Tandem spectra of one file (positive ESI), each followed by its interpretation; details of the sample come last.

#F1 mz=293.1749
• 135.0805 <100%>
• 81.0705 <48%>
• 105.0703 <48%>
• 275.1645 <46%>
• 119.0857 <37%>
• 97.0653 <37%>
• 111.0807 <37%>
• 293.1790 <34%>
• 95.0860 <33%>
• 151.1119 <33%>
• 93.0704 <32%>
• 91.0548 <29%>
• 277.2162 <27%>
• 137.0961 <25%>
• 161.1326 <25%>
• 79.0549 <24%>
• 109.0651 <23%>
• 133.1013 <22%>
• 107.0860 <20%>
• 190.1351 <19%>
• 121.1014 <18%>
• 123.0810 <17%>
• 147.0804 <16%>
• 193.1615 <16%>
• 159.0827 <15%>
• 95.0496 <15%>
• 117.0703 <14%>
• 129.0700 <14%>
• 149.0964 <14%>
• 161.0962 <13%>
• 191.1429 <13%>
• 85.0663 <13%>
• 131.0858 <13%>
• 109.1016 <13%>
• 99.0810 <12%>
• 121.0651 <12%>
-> Ion formula C17H25O4+; adduct and structure open. Retention time: 269 s.
Peaks: 275.1645: C17H23O3+ (loss of H2O); 191.1429: C13H19O+; 190.1351: C13H18O+•; 161.1326: C12H17+; 161.0962: C11H13O+; 151.1119: C10H15O+; 149.0964: C10H13O+; 147.0804: C10H11O+; 137.0961: C9H13O+; 135.0805: C9H11O+; 133.1013: C10H13+; 131.0858: C10H11+; 129.0700: C10H9+; 123.0810: C8H11O+; 121.0651: C8H9O+; 119.0857: C9H11+; 117.0703: C9H9+; 111.0807: C7H11O+; 109.1016: C8H13+; 109.0651: C7H9O+; 107.0860: C8H11+; 105.0703: C8H9+; 99.0810: C6H11O+; 97.0653: C6H9O+; 95.0860: C7H11+; 95.0496: C6H7O+; 93.0704: C7H9+; 91.0548: C7H7+; 81.0705: C6H9+; 79.0549: C6H7+

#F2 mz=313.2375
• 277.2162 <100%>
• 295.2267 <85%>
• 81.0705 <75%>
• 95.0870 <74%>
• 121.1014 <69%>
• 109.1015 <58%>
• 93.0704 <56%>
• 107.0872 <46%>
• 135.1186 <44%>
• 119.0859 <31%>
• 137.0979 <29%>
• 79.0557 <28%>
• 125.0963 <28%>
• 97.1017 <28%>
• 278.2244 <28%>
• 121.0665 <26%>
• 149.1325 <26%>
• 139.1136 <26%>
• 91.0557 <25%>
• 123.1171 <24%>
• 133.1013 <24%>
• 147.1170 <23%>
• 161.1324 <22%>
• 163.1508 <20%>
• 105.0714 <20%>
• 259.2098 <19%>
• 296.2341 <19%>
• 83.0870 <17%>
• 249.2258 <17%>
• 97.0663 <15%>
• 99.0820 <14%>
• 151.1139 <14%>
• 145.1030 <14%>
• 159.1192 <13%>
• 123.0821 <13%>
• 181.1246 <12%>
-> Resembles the [M+H-H2O]+ spectrum of FA 18:2;O3 (m/z 311.2217); the precursor differs by +H2. That gives C18H33O4+. The scaffold is a hypothesis. Retention time: 270 s.
Peaks: 295.2267: C18H31O3+ (loss of H2O); 277.2162: C18H29O2+ (loss of 2 H2O); 161.1324: C12H17+; 149.1325: C11H17+; 147.1170: C11H15+; 133.1013: C10H13+; 125.0963: C8H13O+; 119.0859: C9H11+; 109.1015: C8H13+; 97.1017: C7H13+; 93.0704: C7H9+; 81.0705: C6H9+

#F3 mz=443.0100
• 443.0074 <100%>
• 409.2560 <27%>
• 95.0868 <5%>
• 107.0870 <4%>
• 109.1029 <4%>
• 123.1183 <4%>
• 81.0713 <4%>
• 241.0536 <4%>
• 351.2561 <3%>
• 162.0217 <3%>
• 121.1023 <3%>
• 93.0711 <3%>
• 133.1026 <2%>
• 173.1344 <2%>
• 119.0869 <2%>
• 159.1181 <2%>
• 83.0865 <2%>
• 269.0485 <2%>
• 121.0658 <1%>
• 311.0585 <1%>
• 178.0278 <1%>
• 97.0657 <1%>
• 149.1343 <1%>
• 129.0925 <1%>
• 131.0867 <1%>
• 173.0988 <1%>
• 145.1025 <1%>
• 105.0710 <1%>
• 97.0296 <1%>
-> No confident match or formula. Retention time: 271 s.

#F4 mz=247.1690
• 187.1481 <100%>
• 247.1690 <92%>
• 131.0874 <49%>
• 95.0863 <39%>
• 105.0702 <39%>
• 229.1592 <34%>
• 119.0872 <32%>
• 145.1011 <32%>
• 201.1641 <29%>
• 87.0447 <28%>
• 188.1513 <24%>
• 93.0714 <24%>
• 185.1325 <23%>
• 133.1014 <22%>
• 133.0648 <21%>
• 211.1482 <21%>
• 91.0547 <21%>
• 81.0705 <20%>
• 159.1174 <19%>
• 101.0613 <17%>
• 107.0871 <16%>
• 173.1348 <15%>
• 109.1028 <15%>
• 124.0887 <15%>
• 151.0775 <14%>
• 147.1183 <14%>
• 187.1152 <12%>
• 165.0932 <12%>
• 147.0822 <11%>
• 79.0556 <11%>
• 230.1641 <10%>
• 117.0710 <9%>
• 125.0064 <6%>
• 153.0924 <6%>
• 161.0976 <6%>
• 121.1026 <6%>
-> Ion formula C16H23O2+; adduct and structure open. Retention time: 276 s.
Peaks: 247.1690: precursor; 229.1592: C16H21O+ (loss of H2O); 211.1482: C16H19+ (loss of 2 H2O); 201.1641: C15H21+ (loss of CH2O2); 187.1481: C14H19+ (loss of C2H4O2); 185.1325: C14H17+ (loss of C2H6O2); 159.1174: C12H15+ (loss of C4H8O2); 153.0924: C9H13O2+ (loss of C7H10); 145.1011: C11H13+; 133.1014: C10H13+; 133.0648: C9H9O+; 117.0710: C9H9+; 105.0702: C8H9+; 95.0863: C7H11+; 91.0547: C7H7+; 87.0447: C4H7O2+; 81.0705: C6H9+

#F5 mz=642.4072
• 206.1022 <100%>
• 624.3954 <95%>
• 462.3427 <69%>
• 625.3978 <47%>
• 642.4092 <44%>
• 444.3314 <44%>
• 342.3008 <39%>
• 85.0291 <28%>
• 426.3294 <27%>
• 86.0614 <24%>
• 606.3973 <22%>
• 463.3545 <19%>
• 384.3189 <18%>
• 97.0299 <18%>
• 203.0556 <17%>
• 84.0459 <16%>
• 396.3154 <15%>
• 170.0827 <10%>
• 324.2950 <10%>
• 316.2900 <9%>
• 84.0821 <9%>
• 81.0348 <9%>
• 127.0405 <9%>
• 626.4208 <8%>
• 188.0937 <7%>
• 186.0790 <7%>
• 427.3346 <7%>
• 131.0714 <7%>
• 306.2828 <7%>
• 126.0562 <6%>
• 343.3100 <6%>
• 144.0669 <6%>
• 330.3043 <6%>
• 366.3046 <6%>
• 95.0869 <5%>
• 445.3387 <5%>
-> Unassigned. Retention time: 280 s.

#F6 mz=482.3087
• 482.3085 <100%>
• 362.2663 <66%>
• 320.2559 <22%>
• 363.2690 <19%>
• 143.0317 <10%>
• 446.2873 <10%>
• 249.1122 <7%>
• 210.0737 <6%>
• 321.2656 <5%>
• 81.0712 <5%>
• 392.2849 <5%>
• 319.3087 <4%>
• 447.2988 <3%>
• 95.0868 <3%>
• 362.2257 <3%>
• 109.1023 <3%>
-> Ion formula C24H45NNaO7+; adduct and structure open. Another ion of the same compound would help confirm this. Retention time: 281 s.
Peaks: 482.3085: precursor; 362.2663: C20H37NNaO3+; 321.2656: C17H37O5+; 320.2559: C18H35NNaO2+; 249.1122: C14H17O4+; 210.0737: C8H13NNaO4+; 143.0317: C4H8NaO4+; 109.1023: C8H13+

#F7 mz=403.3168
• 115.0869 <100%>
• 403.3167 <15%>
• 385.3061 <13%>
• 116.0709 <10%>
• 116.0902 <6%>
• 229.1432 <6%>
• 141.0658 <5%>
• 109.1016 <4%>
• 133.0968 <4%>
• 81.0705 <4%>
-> Likely formula C21H42N2O5 ([M+H]+, ion C21H43N2O5+). Likely class: Carboxylic acids and derivatives. Retention time: 281 s.
Chance of each structure for C21H42N2O5 [M+H]+: CCCCCCCCCCCCCC(O)C(O)C(=O)NC(CCCN)C(=O)O (in silico): 0.13; NCCCC(NC(=O)CC(O)CCCCCCCCCCCCCO)C(=O)O (in silico): 0.07; not listed: 0.80
Peaks: 403.3167: precursor; 385.3061: C21H41N2O4+ (loss of H2O); 229.1432: C12H21O4+; 141.0658: C6H9N2O2+; 133.0968: C5H13N2O2+; 116.0709: C5H10NO2+; 115.0869: C5H11N2O+; 109.1016: C8H13+; 81.0705: C6H9+

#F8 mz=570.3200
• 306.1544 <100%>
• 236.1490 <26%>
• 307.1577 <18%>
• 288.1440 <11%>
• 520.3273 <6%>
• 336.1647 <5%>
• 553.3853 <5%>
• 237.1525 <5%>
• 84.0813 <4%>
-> Unassigned. Retention time: 283 s.

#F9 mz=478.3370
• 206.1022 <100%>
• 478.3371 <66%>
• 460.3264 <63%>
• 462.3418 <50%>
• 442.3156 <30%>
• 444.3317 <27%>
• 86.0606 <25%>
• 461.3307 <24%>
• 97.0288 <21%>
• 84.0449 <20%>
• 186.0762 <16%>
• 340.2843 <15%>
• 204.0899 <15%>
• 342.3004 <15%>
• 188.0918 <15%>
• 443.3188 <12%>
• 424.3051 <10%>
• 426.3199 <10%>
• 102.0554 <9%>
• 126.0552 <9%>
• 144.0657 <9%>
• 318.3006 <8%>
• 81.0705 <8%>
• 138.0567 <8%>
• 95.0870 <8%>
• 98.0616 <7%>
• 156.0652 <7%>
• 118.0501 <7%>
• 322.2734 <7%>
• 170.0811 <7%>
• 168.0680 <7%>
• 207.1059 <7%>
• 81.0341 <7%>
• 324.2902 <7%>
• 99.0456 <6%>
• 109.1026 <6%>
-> Likely formula C24H47NO8 ([M+H]+, ion C24H48NO8+). Retention time: 283 s.
Peaks: 478.3371: precursor; 460.3264: C24H46NO7+ (loss of H2O); 442.3156: C24H44NO6+ (loss of 2 H2O); 424.3051: C24H42NO5+ (loss of 3 H2O); 342.3004: C20H40NO3+; 340.2843: C20H38NO3+; 324.2902: C20H38NO2+; 318.3006: C18H40NO3+; 206.1022: C8H16NO5+; 188.0918: C8H14NO4+; 186.0762: C8H12NO4+; 170.0811: C8H12NO3+; 156.0652: C7H10NO3+; 144.0657: C6H10NO3+; 126.0552: C6H8NO2+; 118.0501: C4H8NO3+; 102.0554: C4H8NO2+; 97.0288: C5H5O2+; 86.0606: C4H8NO+; 84.0449: C4H6NO+; 81.0705: C6H9+; 81.0341: C5H5O+

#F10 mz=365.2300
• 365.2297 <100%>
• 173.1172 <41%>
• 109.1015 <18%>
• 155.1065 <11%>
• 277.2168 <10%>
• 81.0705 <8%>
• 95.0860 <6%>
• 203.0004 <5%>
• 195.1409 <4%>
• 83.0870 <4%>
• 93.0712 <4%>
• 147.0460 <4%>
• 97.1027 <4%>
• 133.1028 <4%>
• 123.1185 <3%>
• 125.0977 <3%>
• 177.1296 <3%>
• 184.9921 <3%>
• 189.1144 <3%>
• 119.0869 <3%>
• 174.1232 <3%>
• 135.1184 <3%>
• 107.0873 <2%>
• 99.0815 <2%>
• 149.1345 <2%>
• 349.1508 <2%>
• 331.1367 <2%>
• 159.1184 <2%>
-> Likely formula C19H34O5 ([M+Na]+, ion C19H34NaO5+). Another ion of the same compound would help confirm this. Retention time: 284 s.
Peaks: 365.2297: precursor; 277.2168: C18H29O2+ (loss of CH5NaO3); 173.1172: C9H17O3+; 155.1065: C9H15O2+; 109.1015: C8H13+; 99.0815: C6H11O+; 95.0860: C7H11+; 81.0705: C6H9+

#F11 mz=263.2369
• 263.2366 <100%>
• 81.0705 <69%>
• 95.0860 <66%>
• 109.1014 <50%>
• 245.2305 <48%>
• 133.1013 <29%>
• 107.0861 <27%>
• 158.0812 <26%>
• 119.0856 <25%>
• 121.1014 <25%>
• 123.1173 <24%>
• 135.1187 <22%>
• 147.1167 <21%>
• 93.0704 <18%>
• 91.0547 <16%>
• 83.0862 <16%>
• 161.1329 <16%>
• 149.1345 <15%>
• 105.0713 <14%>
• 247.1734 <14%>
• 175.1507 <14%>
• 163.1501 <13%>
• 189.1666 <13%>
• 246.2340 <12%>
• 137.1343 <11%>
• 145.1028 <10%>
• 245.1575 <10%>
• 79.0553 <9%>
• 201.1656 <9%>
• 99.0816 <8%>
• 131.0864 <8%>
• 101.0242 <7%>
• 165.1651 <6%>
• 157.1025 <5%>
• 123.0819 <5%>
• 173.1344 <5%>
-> Ion formula C18H31O+; adduct and structure open. Retention time: 284 s.
Peaks: 263.2366: precursor; 165.1651: C12H21+ (loss of C6H10O); 161.1329: C12H17+; 147.1167: C11H15+; 133.1013: C10H13+; 131.0864: C10H11+; 119.0856: C9H11+; 109.1014: C8H13+; 107.0861: C8H11+; 99.0816: C6H11O+; 95.0860: C7H11+; 93.0704: C7H9+; 91.0547: C7H7+; 83.0862: C6H11+; 81.0705: C6H9+; 79.0553: C6H7+

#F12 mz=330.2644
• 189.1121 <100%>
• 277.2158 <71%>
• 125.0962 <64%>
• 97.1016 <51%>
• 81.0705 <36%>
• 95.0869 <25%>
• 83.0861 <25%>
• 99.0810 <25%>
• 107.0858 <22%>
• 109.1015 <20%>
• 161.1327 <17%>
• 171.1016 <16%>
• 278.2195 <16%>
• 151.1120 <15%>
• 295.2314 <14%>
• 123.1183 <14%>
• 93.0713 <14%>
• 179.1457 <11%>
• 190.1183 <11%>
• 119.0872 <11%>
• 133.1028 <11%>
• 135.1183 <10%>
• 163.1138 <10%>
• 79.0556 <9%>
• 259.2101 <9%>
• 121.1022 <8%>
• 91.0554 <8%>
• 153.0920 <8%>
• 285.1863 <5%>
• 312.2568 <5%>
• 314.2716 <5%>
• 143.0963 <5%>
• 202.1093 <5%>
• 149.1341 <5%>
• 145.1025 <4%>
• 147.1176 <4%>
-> Likely formula C18H32O4 ([M+NH4]+, ion C18H36NO4+). Retention time: 285 s.
Peaks: 277.2158: C18H29O2+ (loss of 2 H2O + NH3); 189.1121: C9H17O4+; 171.1016: C9H15O3+; 161.1327: C12H17+; 153.0920: C9H13O2+; 151.1120: C10H15O+; 147.1176: C11H15+; 145.1025: C11H13+; 125.0962: C8H13O+; 109.1015: C8H13+; 107.0858: C8H11+; 99.0810: C6H11O+; 97.1016: C7H13+; 91.0554: C7H7+; 83.0861: C6H11+; 81.0705: C6H9+

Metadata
Species: Zea mays
Mass spectrometer: Q-Exactive
Study design: Untargeted LC-MS/MS metabolomics of maize plants, with healthy and infected groups and a set of tissue-type samples. The design appears to compare healthy with infected plants.
Run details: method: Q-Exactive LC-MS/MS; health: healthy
Project: 3D-Maize I
MassIVE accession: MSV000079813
